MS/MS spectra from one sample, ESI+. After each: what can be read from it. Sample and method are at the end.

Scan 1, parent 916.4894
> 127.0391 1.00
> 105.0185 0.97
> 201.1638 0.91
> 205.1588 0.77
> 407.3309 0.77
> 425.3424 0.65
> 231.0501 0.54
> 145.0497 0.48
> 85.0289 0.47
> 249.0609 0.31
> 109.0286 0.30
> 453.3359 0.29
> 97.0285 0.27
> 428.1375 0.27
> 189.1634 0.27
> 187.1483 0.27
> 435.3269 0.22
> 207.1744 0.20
Ion C45H74NO18+, likely [M+NH4]+ of C45H70O18; structure open. Confidence 0.98. tR 321 s.
Peak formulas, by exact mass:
  85.0289 C4H5O2+
  97.0285 C5H5O2+
  105.0185 C3H5O4+
  109.0286 C6H5O2+
  127.0391 C6H7O3+
  145.0497 C6H9O4+
  187.1483 C14H19+
  189.1634 C14H21+
  201.1638 C15H21+
  205.1588 C14H21O+
  207.1744 C14H23O+
  231.0501 C9H11O7+
  249.0609 C9H13O8+
  407.3309 C29H43O+
  425.3424 C29H45O2+
  435.3269 C30H43O2+
  453.3359 C30H45O3+

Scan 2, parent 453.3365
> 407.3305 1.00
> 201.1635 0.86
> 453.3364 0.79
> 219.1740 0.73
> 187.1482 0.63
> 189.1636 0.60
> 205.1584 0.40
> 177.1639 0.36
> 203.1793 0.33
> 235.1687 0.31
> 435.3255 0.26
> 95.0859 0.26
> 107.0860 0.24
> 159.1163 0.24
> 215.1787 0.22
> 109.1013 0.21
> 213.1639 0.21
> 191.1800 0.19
Ion formula C30H45O3+; adduct and structure open. Likely class: Prenol lipids. Confidence 1.00. tR 329 s.
Peak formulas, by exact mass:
  95.0859 C7H11+
  107.0860 C8H11+
  109.1013 C8H13+
  159.1163 C12H15+
  177.1639 C13H21+
  187.1482 C14H19+
  189.1636 C14H21+
  191.1800 C14H23+
  201.1635 C15H21+
  203.1793 C15H23+
  205.1584 C14H21O+
  213.1639 C16H21+
  215.1787 C16H23+
  219.1740 C15H23O+
  235.1687 C15H23O2+
  407.3305 C29H43O+ (loss of CH2O2)
  435.3255 C30H43O2+ (loss of H2O)
  453.3364 C30H45O3+ (precursor)

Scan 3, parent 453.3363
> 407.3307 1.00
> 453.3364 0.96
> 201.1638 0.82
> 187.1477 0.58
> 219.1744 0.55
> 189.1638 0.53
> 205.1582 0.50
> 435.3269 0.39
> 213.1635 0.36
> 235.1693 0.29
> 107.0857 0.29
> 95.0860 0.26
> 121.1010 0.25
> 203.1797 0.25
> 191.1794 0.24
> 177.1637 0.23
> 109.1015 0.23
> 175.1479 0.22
Ion formula C30H45O3+; adduct and structure open. Confidence 1.00. tR 332 s.
Peak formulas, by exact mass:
  95.0860 C7H11+
  107.0857 C8H11+
  109.1015 C8H13+
  121.1010 C9H13+
  175.1479 C13H19+
  177.1637 C13H21+
  187.1477 C14H19+
  189.1638 C14H21+
  191.1794 C14H23+
  201.1638 C15H21+
  203.1797 C15H23+
  205.1582 C14H21O+
  213.1635 C16H21+
  219.1744 C15H23O+
  235.1693 C15H23O2+
  407.3307 C29H43O+ (loss of CH2O2)
  435.3269 C30H43O2+ (loss of H2O)
  453.3364 C30H45O3+ (precursor)

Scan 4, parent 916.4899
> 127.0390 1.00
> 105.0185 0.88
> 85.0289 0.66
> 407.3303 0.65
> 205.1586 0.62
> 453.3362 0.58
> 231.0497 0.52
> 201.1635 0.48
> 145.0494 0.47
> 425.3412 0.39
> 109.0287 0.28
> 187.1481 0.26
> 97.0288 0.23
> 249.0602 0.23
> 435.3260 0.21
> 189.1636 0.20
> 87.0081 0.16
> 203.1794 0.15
Ion C45H74NO18+, likely [M+NH4]+ of C45H70O18; structure open. Confidence 0.99. tR 330 s.
Peak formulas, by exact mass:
  85.0289 C4H5O2+
  87.0081 C3H3O3+
  97.0288 C5H5O2+
  105.0185 C3H5O4+
  109.0287 C6H5O2+
  127.0390 C6H7O3+
  145.0494 C6H9O4+
  187.1481 C14H19+
  189.1636 C14H21+
  201.1635 C15H21+
  203.1794 C15H23+
  205.1586 C14H21O+
  231.0497 C9H11O7+
  249.0602 C9H13O8+
  407.3303 C29H43O+
  425.3412 C29H45O2+
  435.3260 C30H43O2+
  453.3362 C30H45O3+

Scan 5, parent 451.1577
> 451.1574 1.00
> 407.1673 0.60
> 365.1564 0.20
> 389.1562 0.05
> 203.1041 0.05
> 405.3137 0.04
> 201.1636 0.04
Ion C20H28NaO10+, likely [M+Na]+ of C20H28O10; structure open. Confidence 0.94. tR 326 s.
Peak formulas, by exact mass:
  201.1636 C15H21+
  203.1041 C11H16NaO2+
  365.1564 C17H26NaO7+ (loss of C3H2O3)
  389.1562 C19H26NaO7+ (loss of CH2O3)
  407.1673 C19H28NaO8+ (loss of CO2)
  451.1574 C20H28NaO10+ (precursor)

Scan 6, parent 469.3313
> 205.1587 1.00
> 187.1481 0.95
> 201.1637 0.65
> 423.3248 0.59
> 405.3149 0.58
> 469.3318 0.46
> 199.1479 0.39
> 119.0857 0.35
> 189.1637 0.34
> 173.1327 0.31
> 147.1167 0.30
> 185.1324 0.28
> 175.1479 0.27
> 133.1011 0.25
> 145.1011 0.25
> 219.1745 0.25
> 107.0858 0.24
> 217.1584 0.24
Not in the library, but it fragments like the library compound (C=C(C)C1CCC2(C(=O)O)CCC3(C)C(CCC4C5(C)CCC(=O)C(C)(C)C5C(O)CC43C)C12) offset by -2.0157 = -H2. (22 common, 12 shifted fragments) That gives C30H44O4 ([M+H]+). Likely change: two fewer hydrogens (one more ring or double bond). The formula is firmer than the structure. tR 320 s.
Peak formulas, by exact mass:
  107.0858 C8H11+
  119.0857 C9H11+
  133.1011 C10H13+
  145.1011 C11H13+
  147.1167 C11H15+
  173.1327 C13H17+
  175.1479 C13H19+
  185.1324 C14H17+
  187.1481 C14H19+
  189.1637 C14H21+
  199.1479 C15H19+
  201.1637 C15H21+
  205.1587 C14H21O+
  217.1584 C15H21O+
  219.1745 C15H23O+
  405.3149 C29H41O+ (loss of CH2O2 + H2O)
  469.3318 C30H45O4+ (precursor)

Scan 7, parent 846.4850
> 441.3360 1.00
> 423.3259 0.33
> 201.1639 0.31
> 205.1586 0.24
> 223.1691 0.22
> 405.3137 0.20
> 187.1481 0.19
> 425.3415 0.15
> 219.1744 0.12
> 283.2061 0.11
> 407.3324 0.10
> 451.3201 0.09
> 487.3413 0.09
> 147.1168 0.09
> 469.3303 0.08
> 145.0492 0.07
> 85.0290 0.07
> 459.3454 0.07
Ion C42H72NO16+, likely [M+NH4]+ of C42H68O16; structure open. Likely class: Prenol lipids. Confidence 0.98. tR 318 s.
Peak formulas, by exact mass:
  85.0290 C4H5O2+
  145.0492 C6H9O4+
  147.1168 C11H15+
  187.1481 C14H19+
  201.1639 C15H21+
  205.1586 C14H21O+
  219.1744 C15H23O+
  223.1691 C14H23O2+
  283.2061 C20H27O+
  405.3137 C29H41O+
  407.3324 C29H43O+
  423.3259 C29H43O2+
  425.3415 C29H45O2+
  441.3360 C29H45O3+
  451.3201 C30H43O3+
  459.3454 C29H47O4+
  469.3303 C30H45O4+
  487.3413 C30H47O5+
Chance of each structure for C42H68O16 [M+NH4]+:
  0.18 CC1CCC2(C(=O)OC3OC(CO)C(O)C(O)C3OC3OC(CO)C(O)C(O)C3O)CCC3(C)C(=CCC4C5(C)C(O)C(O)C(O)C(C)(C)C5CCC43C)C2C1(C)O
  0.82 none of these

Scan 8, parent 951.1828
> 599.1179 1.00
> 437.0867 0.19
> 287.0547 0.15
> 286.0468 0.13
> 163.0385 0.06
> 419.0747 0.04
No annotation. tR 327 s.

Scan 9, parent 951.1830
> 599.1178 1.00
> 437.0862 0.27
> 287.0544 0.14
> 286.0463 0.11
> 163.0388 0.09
No annotation. tR 328 s.

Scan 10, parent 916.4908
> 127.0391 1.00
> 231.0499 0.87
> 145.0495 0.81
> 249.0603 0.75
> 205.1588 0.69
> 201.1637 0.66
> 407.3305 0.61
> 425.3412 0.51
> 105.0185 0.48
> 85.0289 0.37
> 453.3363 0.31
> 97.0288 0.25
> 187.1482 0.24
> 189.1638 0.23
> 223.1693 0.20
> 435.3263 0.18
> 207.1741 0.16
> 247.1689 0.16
Ion C45H74NO18+, likely [M+NH4]+ of C45H70O18; structure open. Confidence 0.99. tR 325 s.
Peak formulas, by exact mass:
  85.0289 C4H5O2+
  97.0288 C5H5O2+
  105.0185 C3H5O4+
  127.0391 C6H7O3+
  145.0495 C6H9O4+
  187.1482 C14H19+
  189.1638 C14H21+
  201.1637 C15H21+
  205.1588 C14H21O+
  207.1741 C14H23O+
  223.1693 C14H23O2+
  231.0499 C9H11O7+
  247.1689 C16H23O2+
  249.0603 C9H13O8+
  407.3305 C29H43O+
  425.3412 C29H45O2+
  435.3263 C30H43O2+
  453.3363 C30H45O3+

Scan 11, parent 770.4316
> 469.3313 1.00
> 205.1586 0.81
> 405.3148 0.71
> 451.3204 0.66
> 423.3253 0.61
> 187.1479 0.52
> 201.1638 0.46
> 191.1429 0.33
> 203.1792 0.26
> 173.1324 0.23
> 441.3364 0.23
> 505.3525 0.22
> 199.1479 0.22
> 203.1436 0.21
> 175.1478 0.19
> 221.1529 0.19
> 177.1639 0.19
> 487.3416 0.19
Ion C39H64NO14+, likely [M+NH4]+ of C39H60O14; structure open. Confidence 0.98. tR 332 s.
Peak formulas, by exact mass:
  173.1324 C13H17+
  175.1478 C13H19+
  177.1639 C13H21+
  187.1479 C14H19+
  191.1429 C13H19O+
  199.1479 C15H19+
  201.1638 C15H21+
  203.1436 C14H19O+
  203.1792 C15H23+
  205.1586 C14H21O+
  221.1529 C14H21O2+
  405.3148 C29H41O+
  423.3253 C29H43O2+
  441.3364 C29H45O3+
  451.3204 C30H43O3+
  469.3313 C30H45O4+
  487.3416 C30H47O5+
  505.3525 C30H49O6+

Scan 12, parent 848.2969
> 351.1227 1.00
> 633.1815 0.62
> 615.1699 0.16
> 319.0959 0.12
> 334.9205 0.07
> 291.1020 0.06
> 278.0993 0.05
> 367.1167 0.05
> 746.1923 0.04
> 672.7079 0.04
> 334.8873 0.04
No annotation. tR 331 s.

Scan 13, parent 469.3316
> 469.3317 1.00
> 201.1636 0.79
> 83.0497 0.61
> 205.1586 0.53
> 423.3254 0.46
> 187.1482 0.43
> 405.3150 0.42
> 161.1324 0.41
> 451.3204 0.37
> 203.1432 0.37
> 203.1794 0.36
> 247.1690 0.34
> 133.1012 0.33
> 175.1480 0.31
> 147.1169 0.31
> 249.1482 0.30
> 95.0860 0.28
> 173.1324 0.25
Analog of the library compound (C=C(C)C1CCC2(C(=O)O)CCC3(C)C(CCC4C5(C)CCC(=O)C(C)(C)C5C(O)CC43C)C12); mass difference -2.0157, -H2. (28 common, 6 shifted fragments) That gives C30H44O4 ([M+H]+). The scaffold is a hypothesis. tR 325 s.
Peak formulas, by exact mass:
  95.0860 C7H11+
  133.1012 C10H13+
  147.1169 C11H15+
  161.1324 C12H17+
  173.1324 C13H17+
  175.1480 C13H19+
  187.1482 C14H19+
  201.1636 C15H21+
  203.1432 C14H19O+
  203.1794 C15H23+
  205.1586 C14H21O+
  405.3150 C29H41O+ (loss of CH2O2 + H2O)
  451.3204 C30H43O3+ (loss of H2O)
  469.3317 C30H45O4+ (precursor)

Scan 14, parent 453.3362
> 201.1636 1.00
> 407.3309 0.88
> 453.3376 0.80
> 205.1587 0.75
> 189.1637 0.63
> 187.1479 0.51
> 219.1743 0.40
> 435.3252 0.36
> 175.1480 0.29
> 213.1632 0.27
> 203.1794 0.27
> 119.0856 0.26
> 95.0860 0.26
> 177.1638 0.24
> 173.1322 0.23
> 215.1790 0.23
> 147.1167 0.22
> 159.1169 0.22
Ion formula C30H45O3+; adduct and structure open. Likely class: Prenol lipids. Confidence 1.00. tR 330 s.
Peak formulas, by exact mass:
  95.0860 C7H11+
  119.0856 C9H11+
  147.1167 C11H15+
  159.1169 C12H15+
  173.1322 C13H17+
  175.1480 C13H19+
  177.1638 C13H21+
  187.1479 C14H19+
  189.1637 C14H21+
  201.1636 C15H21+
  203.1794 C15H23+
  205.1587 C14H21O+
  213.1632 C16H21+
  215.1790 C16H23+
  219.1743 C15H23O+
  407.3309 C29H43O+ (loss of CH2O2)
  435.3252 C30H43O2+ (loss of H2O)
  453.3376 C30H45O3+ (precursor)

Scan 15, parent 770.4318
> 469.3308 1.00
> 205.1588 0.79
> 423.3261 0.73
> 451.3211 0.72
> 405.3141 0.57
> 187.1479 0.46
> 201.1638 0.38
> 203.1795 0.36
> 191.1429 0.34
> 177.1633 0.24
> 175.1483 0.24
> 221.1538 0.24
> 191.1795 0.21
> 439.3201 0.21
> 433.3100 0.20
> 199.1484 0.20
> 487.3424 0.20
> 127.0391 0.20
Ion C39H64NO14+, likely [M+NH4]+ of C39H60O14; structure open. Confidence 0.98. tR 333 s.
Peak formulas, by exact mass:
  127.0391 C6H7O3+
  175.1483 C13H19+
  177.1633 C13H21+
  187.1479 C14H19+
  191.1429 C13H19O+
  191.1795 C14H23+
  199.1484 C15H19+
  201.1638 C15H21+
  203.1795 C15H23+
  205.1588 C14H21O+
  221.1538 C14H21O2+
  405.3141 C29H41O+
  423.3261 C29H43O2+
  439.3201 C29H43O3+
  451.3211 C30H43O3+
  469.3308 C30H45O4+
  487.3424 C30H47O5+

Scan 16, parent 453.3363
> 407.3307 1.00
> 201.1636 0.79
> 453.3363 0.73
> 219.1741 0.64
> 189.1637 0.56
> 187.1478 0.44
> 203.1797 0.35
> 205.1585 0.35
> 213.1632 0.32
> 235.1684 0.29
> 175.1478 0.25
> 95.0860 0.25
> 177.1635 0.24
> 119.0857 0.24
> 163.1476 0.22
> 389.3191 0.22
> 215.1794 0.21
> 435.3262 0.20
Ion formula C30H45O3+; adduct and structure open. Confidence 1.00. tR 321 s.
Peak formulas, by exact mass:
  95.0860 C7H11+
  119.0857 C9H11+
  163.1476 C12H19+
  175.1478 C13H19+
  177.1635 C13H21+
  187.1478 C14H19+
  189.1637 C14H21+
  201.1636 C15H21+
  203.1797 C15H23+
  205.1585 C14H21O+
  213.1632 C16H21+
  215.1794 C16H23+
  219.1741 C15H23O+
  235.1684 C15H23O2+
  389.3191 C29H41+ (loss of CH2O2 + H2O)
  407.3307 C29H43O+ (loss of CH2O2)
  435.3262 C30H43O2+ (loss of H2O)
  453.3363 C30H45O3+ (precursor)

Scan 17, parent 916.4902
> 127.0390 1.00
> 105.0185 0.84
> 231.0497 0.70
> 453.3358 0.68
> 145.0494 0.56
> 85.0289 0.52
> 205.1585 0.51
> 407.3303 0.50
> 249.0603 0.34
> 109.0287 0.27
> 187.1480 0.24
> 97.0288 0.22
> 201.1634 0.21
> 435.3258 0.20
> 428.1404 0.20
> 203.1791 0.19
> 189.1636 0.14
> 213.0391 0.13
Ion C45H74NO18+, likely [M+NH4]+ of C45H70O18; structure open. Confidence 0.99. tR 329 s.
Peak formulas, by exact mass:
  85.0289 C4H5O2+
  97.0288 C5H5O2+
  105.0185 C3H5O4+
  109.0287 C6H5O2+
  127.0390 C6H7O3+
  145.0494 C6H9O4+
  187.1480 C14H19+
  189.1636 C14H21+
  201.1634 C15H21+
  203.1791 C15H23+
  205.1585 C14H21O+
  213.0391 C9H9O6+
  231.0497 C9H11O7+
  249.0603 C9H13O8+
  407.3303 C29H43O+
  428.1404 C15H26NO13+
  435.3258 C30H43O2+
  453.3358 C30H45O3+

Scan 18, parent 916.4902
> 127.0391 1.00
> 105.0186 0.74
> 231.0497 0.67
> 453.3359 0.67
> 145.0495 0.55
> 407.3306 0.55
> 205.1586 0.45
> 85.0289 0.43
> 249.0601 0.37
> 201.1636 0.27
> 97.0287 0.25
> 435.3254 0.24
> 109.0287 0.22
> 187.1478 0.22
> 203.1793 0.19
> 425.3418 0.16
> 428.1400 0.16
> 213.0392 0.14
Ion C45H74NO18+, likely [M+NH4]+ of C45H70O18; structure open. Confidence 0.99. tR 328 s.
Peak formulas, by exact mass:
  85.0289 C4H5O2+
  97.0287 C5H5O2+
  105.0186 C3H5O4+
  109.0287 C6H5O2+
  127.0391 C6H7O3+
  145.0495 C6H9O4+
  187.1478 C14H19+
  201.1636 C15H21+
  203.1793 C15H23+
  205.1586 C14H21O+
  213.0392 C9H9O6+
  231.0497 C9H11O7+
  249.0601 C9H13O8+
  407.3306 C29H43O+
  425.3418 C29H45O2+
  428.1400 C15H26NO13+
  435.3254 C30H43O2+
  453.3359 C30H45O3+

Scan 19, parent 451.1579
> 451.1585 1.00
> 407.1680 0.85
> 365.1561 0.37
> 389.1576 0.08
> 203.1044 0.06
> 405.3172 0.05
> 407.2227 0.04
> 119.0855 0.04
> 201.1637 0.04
Ion C20H28NaO10+, likely [M+Na]+ of C20H28O10; structure open. Confidence 0.95. tR 327 s.
Peak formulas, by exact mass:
  119.0855 C9H11+
  201.1637 C15H21+
  203.1044 C11H16NaO2+
  365.1561 C17H26NaO7+ (loss of C3H2O3)
  389.1576 C19H26NaO7+ (loss of CH2O3)
  407.1680 C19H28NaO8+ (loss of CO2)
  451.1585 C20H28NaO10+ (precursor)

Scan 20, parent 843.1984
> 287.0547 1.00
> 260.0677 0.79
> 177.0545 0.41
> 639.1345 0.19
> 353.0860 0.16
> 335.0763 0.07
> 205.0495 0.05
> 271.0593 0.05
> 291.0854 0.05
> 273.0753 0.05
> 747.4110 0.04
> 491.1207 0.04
Ion formula C39H39O21+; adduct and structure open. Confidence 0.95. tR 323 s.
Peak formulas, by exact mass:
  177.0545 C10H9O3+
  205.0495 C11H9O4+
  260.0677 C14H12O5+•
  271.0593 C15H11O5+
  273.0753 C15H13O5+
  287.0547 C15H11O6+
  291.0854 C15H15O6+
  335.0763 C16H15O8+
  353.0860 C16H17O9+
  491.1207 C23H23O12+
  639.1345 C31H27O15+

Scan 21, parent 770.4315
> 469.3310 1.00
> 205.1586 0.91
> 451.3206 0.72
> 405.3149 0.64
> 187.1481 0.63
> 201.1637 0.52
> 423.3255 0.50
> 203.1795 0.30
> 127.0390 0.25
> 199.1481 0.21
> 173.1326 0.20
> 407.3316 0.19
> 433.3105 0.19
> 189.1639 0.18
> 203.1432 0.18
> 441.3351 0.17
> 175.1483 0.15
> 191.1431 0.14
Ion C39H64NO14+, likely [M+NH4]+ of C39H60O14; structure open. Confidence 0.99. tR 321 s.
Peak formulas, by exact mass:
  127.0390 C6H7O3+
  173.1326 C13H17+
  175.1483 C13H19+
  187.1481 C14H19+
  189.1639 C14H21+
  191.1431 C13H19O+
  199.1481 C15H19+
  201.1637 C15H21+
  203.1432 C14H19O+
  203.1795 C15H23+
  205.1586 C14H21O+
  405.3149 C29H41O+
  407.3316 C29H43O+
  423.3255 C29H43O2+
  441.3351 C29H45O3+
  451.3206 C30H43O3+
  469.3310 C30H45O4+

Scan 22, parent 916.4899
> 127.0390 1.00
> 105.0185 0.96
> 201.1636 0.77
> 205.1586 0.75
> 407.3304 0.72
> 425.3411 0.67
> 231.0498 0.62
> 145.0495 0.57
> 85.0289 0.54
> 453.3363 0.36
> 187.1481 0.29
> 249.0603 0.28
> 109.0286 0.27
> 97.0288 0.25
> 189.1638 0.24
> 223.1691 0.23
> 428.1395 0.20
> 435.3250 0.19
Ion formula C45H74NO18+; adduct and structure open. Confidence 0.99. tR 319 s.
Peak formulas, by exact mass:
  85.0289 C4H5O2+
  97.0288 C5H5O2+
  105.0185 C3H5O4+
  109.0286 C6H5O2+
  127.0390 C6H7O3+
  145.0495 C6H9O4+
  187.1481 C14H19+
  189.1638 C14H21+
  201.1636 C15H21+
  205.1586 C14H21O+
  223.1691 C14H23O2+
  231.0498 C9H11O7+
  249.0603 C9H13O8+
  407.3304 C29H43O+
  425.3411 C29H45O2+
  428.1395 C15H26NO13+
  435.3250 C30H43O2+
  453.3363 C30H45O3+

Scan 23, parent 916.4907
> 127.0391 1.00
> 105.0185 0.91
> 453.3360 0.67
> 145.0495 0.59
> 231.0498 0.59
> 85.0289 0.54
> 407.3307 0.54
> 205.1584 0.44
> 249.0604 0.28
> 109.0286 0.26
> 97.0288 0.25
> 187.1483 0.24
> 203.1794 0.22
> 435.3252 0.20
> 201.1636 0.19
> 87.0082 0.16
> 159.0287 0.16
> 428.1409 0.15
Ion C45H74NO18+, likely [M+NH4]+ of C45H70O18; structure open. Confidence 0.99. tR 327 s.
Peak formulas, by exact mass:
  85.0289 C4H5O2+
  87.0082 C3H3O3+
  97.0288 C5H5O2+
  105.0185 C3H5O4+
  109.0286 C6H5O2+
  127.0391 C6H7O3+
  145.0495 C6H9O4+
  159.0287 C6H7O5+
  187.1483 C14H19+
  201.1636 C15H21+
  203.1794 C15H23+
  205.1584 C14H21O+
  231.0498 C9H11O7+
  249.0604 C9H13O8+
  407.3307 C29H43O+
  428.1409 C15H26NO13+
  435.3252 C30H43O2+
  453.3360 C30H45O3+

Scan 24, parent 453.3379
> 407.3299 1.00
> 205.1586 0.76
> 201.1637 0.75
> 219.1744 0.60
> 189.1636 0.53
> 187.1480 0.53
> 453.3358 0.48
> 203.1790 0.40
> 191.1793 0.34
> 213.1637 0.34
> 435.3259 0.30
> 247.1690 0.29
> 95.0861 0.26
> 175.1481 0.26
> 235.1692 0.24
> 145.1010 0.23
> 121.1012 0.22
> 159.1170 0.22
Ion formula C30H45O3+; adduct and structure open. Confidence 1.00. tR 327 s.
Peak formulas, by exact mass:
  95.0861 C7H11+
  121.1012 C9H13+
  145.1010 C11H13+
  159.1170 C12H15+
  175.1481 C13H19+
  187.1480 C14H19+
  189.1636 C14H21+
  191.1793 C14H23+
  201.1637 C15H21+
  203.1790 C15H23+
  205.1586 C14H21O+
  213.1637 C16H21+
  219.1744 C15H23O+
  235.1692 C15H23O2+
  247.1690 C16H23O2+
  407.3299 C29H43O+ (loss of CH2O2)
  435.3259 C30H43O2+ (loss of H2O)
  453.3358 C30H45O3+ (precursor)

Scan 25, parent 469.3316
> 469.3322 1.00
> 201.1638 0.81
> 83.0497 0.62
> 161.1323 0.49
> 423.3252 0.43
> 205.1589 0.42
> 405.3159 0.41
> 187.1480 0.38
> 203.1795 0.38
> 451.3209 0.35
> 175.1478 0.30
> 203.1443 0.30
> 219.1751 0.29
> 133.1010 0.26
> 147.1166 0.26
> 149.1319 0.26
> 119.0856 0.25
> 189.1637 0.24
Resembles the [M+H-H2O]+ spectrum of Asiatic Acid (CC1CCC2(C(=O)O)CCC3(C)C(=CCC4C5(C)CC(O)C(O)C(C)(CO)C5CCC43C)C2C1C, m/z 471.3469); the precursor differs by -H2. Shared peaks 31, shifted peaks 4. That gives C30H45O4+. The formula is firmer than the structure. tR 326 s.
Peak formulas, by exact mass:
  119.0856 C9H11+
  133.1010 C10H13+
  147.1166 C11H15+
  149.1319 C11H17+
  161.1323 C12H17+
  175.1478 C13H19+
  187.1480 C14H19+
  189.1637 C14H21+
  201.1638 C15H21+
  203.1795 C15H23+
  205.1589 C14H21O+
  219.1751 C15H23O+
  405.3159 C29H41O+ (loss of CH2O2 + H2O)
  423.3252 C29H43O2+ (loss of CH2O2)
  451.3209 C30H43O3+ (loss of H2O)
  469.3322 C30H45O4+ (precursor)

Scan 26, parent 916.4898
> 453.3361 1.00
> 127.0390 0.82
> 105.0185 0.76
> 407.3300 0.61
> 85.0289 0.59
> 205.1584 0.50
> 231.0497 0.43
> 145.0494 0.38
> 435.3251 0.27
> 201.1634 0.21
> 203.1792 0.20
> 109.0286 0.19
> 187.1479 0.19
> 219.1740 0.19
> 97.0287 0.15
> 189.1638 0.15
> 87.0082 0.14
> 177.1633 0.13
Ion C45H74NO18+, likely [M+NH4]+ of C45H70O18; structure open. Confidence 0.99. tR 333 s.
Peak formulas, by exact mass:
  85.0289 C4H5O2+
  87.0082 C3H3O3+
  97.0287 C5H5O2+
  105.0185 C3H5O4+
  109.0286 C6H5O2+
  127.0390 C6H7O3+
  145.0494 C6H9O4+
  177.1633 C13H21+
  187.1479 C14H19+
  189.1638 C14H21+
  201.1634 C15H21+
  203.1792 C15H23+
  205.1584 C14H21O+
  219.1740 C15H23O+
  231.0497 C9H11O7+
  407.3300 C29H43O+
  435.3251 C30H43O2+
  453.3361 C30H45O3+

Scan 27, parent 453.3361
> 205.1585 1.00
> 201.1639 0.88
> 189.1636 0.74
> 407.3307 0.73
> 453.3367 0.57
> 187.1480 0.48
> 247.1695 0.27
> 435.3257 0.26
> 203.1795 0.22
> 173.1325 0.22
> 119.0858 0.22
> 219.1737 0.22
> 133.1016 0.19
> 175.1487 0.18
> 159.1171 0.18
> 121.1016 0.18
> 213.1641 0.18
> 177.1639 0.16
Ion formula C30H45O3+; adduct and structure open. Likely class: Prenol lipids. Confidence 1.00. tR 320 s.
Peak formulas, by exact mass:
  119.0858 C9H11+
  121.1016 C9H13+
  133.1016 C10H13+
  159.1171 C12H15+
  173.1325 C13H17+
  175.1487 C13H19+
  177.1639 C13H21+
  187.1480 C14H19+
  189.1636 C14H21+
  201.1639 C15H21+
  203.1795 C15H23+
  205.1585 C14H21O+
  213.1641 C16H21+
  219.1737 C15H23O+
  247.1695 C16H23O2+
  407.3307 C29H43O+ (loss of CH2O2)
  435.3257 C30H43O2+ (loss of H2O)
  453.3367 C30H45O3+ (precursor)

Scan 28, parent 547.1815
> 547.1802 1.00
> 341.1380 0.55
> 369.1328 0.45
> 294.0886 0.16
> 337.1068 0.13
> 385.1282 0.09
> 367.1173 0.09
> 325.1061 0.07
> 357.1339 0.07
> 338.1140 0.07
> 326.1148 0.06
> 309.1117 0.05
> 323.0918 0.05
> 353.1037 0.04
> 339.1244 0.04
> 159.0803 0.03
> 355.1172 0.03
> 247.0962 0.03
Best ion formula, uncertain: C27H31O12+. Confidence 0.78. tR 324 s.
Peak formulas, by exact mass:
  159.0803 C11H11O+
  247.0962 C14H15O4+
  294.0886 C18H14O4+•
  309.1117 C19H17O4+
  323.0918 C19H15O5+
  325.1061 C19H17O5+
  326.1148 C19H18O5+•
  337.1068 C20H17O5+
  338.1140 C20H18O5+•
  339.1244 C20H19O5+
  341.1380 C20H21O5+
  353.1037 C20H17O6+
  355.1172 C20H19O6+
  357.1339 C20H21O6+
  367.1173 C21H19O6+
  369.1328 C21H21O6+
  385.1282 C21H21O7+
  547.1802 C27H31O12+ (precursor)

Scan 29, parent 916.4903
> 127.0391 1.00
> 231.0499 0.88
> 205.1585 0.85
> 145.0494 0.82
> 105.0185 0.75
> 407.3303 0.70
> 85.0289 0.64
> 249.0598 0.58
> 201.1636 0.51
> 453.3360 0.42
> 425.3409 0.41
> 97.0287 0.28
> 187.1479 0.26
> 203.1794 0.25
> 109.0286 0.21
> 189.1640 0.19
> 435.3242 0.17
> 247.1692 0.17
Ion C45H74NO18+, likely [M+NH4]+ of C45H70O18; structure open. Confidence 0.99. tR 326 s.
Peak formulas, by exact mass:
  85.0289 C4H5O2+
  97.0287 C5H5O2+
  105.0185 C3H5O4+
  109.0286 C6H5O2+
  127.0391 C6H7O3+
  145.0494 C6H9O4+
  187.1479 C14H19+
  189.1640 C14H21+
  201.1636 C15H21+
  203.1794 C15H23+
  205.1585 C14H21O+
  231.0499 C9H11O7+
  247.1692 C16H23O2+
  249.0598 C9H13O8+
  407.3303 C29H43O+
  425.3409 C29H45O2+
  435.3242 C30H43O2+
  453.3360 C30H45O3+

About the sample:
Source: Salvia verticillata
Instrument: Orbitrap Fusion
Sample: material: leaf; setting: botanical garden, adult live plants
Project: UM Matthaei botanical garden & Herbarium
Keywords: Plant peptides
